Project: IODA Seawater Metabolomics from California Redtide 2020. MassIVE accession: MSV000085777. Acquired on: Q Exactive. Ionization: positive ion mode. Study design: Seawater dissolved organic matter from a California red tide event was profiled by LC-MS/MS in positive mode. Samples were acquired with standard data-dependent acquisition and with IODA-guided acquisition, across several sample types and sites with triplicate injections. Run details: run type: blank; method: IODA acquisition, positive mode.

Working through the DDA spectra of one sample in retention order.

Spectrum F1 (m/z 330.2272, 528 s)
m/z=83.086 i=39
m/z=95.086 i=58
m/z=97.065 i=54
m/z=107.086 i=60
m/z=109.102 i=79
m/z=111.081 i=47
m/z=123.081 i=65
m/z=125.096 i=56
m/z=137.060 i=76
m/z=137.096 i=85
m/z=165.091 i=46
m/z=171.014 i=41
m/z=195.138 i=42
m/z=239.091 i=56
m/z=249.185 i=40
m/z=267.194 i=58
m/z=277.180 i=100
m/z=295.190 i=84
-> C17H32NO5+; most likely C17H28O5 as [M+NH4]+. No structure assigned. (p = 0.95).
Peak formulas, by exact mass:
- 277.180 = C17H25O3+
- 195.138 = C12H19O2+
- 165.091 = C10H13O2+
- 137.060 = C8H9O2+
- 125.096 = C8H13O+
- 111.081 = C7H11O+
- 109.102 = C8H13+
- 107.086 = C8H11+
- 97.065 = C6H9O+
- 95.086 = C7H11+
- 83.086 = C6H11+

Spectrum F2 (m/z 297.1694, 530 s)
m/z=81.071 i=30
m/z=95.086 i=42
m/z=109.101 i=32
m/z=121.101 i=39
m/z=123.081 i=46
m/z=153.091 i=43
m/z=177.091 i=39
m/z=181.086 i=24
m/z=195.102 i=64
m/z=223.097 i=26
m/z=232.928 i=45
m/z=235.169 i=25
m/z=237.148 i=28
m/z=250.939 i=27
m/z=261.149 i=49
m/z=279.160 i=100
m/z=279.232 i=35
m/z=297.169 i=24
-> The ion is C16H25O5+. (p = 0.99).
Peak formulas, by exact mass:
- 297.169 = precursor
- 279.160 = C16H23O4+
- 261.149 = C16H21O3+
- 237.148 = C14H21O3+
- 235.169 = C15H23O2+
- 223.097 = C12H15O4+
- 195.102 = C11H15O3+
- 181.086 = C10H13O3+
- 177.091 = C11H13O2+
- 153.091 = C9H13O2+
- 109.101 = C8H13+
- 95.086 = C7H11+
- 81.071 = C6H9+

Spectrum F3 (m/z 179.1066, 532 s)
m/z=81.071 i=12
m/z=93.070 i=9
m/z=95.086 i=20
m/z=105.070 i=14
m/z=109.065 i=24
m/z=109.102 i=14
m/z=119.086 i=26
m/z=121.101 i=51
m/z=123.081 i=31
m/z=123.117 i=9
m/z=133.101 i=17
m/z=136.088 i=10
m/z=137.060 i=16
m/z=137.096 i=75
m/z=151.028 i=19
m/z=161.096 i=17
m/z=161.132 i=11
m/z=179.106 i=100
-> The ion is C11H15O2+. (p = 1.00).
Peak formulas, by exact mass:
- 179.106 = precursor
- 161.096 = C11H13O+
- 137.060 = C8H9O2+
- 136.088 = C9H12O+•
- 123.117 = C9H15+
- 119.086 = C9H11+
- 109.102 = C8H13+
- 109.065 = C7H9O+
- 105.070 = C8H9+
- 95.086 = C7H11+
- 93.070 = C7H9+
- 81.071 = C6H9+

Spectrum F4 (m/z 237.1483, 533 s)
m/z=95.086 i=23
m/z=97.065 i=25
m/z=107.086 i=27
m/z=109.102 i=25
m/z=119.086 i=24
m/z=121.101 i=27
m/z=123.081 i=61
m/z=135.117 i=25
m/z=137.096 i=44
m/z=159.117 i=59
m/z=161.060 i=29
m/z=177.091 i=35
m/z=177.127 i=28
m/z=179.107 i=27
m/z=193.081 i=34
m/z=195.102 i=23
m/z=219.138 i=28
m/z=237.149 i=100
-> The ion is C14H21O3+. (p = 1.00) Co-elutes with F2, which gives this ion as a fragment: possibly formed in the source.
Peak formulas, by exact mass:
- 237.149 = precursor
- 195.102 = C11H15O3+
- 179.107 = C11H15O2+
- 177.127 = C12H17O+
- 177.091 = C11H13O2+
- 159.117 = C12H15+
- 135.117 = C10H15+
- 119.086 = C9H11+
- 109.102 = C8H13+
- 107.086 = C8H11+
- 97.065 = C6H9O+
- 95.086 = C7H11+

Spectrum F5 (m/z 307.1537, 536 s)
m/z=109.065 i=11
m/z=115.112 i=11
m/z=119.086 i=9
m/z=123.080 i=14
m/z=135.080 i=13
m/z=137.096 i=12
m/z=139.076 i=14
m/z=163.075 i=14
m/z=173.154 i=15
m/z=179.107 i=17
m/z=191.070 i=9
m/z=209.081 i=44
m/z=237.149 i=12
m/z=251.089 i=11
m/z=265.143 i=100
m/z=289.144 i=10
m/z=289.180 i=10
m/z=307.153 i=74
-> The ion is C17H23O5+. (p = 1.00).
Peak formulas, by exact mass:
- 307.153 = precursor
- 289.144 = C17H21O4+
- 265.143 = C15H21O4+
- 237.149 = C14H21O3+
- 209.081 = C11H13O4+
- 191.070 = C11H11O3+
- 179.107 = C11H15O2+
- 139.076 = C8H11O2+
- 119.086 = C9H11+
- 115.112 = C7H15O+
- 109.065 = C7H9O+
